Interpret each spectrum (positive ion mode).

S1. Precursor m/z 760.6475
mz[74.0965]=390 = C4H12N+, mz[83.0860]=54 = C6H11+, mz[184.0721]=421 = C9H12O4+•, mz[186.0763]=32, mz[245.2258]=74 = C18H29+, mz[261.2220]=35, mz[337.2726]=34, mz[463.3750]=999 = C29H51O4+, mz[464.3746]=37, mz[465.3901]=102 = C29H53O4+,
mz[489.3880]=54, mz[490.3965]=34, mz[543.4409]=58 = C35H59O4+, mz[571.4672]=73 = C37H63O4+, mz[599.5014]=331 = C39H67O4+, mz[743.6122]=102 = C47H83O6+ loss of NH3, mz[760.6387]=76 = C47H86NO6+ precursor
ID: The ion is best explained as C47H86NO6+.

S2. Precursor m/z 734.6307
mz[71.0861]=114 = C5H11+, mz[109.0995]=75, mz[184.0730]=97, mz[243.2103]=77 = C18H27+, mz[261.2188]=131 = C18H29O+, mz[435.3455]=438 = C27H47O4+, mz[437.3590]=504 = C27H49O4+, mz[439.3777]=999 = C27H51O4+, mz[440.3739]=73 = C26H50NO4+, mz[463.3755]=86 = C29H51O4+,
mz[489.3928]=252 = C31H53O4+, mz[517.4243]=915 = C33H57O4+, mz[518.4276]=193, mz[545.4528]=241 = C35H61O4+, mz[601.5199]=238 = C39H69O4+, mz[602.5182]=82, mz[717.6006]=135 = C45H81O6+ loss of NH3, mz[734.6283]=99 = C45H84NO6+ precursor
ID: [M+NH4]+ of TG 42:3, C45H80O6 (rule-based lipid annotation). Only the total of carbons and double bonds is known.

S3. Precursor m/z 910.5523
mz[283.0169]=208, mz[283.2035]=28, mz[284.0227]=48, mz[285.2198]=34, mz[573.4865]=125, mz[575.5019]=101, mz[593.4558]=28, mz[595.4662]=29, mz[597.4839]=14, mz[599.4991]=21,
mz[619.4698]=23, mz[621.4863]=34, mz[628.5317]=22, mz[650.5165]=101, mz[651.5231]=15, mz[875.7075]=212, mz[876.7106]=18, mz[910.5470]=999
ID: Unknown.

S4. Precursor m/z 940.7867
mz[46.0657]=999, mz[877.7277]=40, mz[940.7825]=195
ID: Not annotated.

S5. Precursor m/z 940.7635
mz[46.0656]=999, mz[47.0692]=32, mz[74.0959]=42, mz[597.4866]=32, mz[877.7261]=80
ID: No confident match or formula.

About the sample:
Species: Homo sapiens
Mass spectrometer: 6545 Q-TOF LC/MS
Title: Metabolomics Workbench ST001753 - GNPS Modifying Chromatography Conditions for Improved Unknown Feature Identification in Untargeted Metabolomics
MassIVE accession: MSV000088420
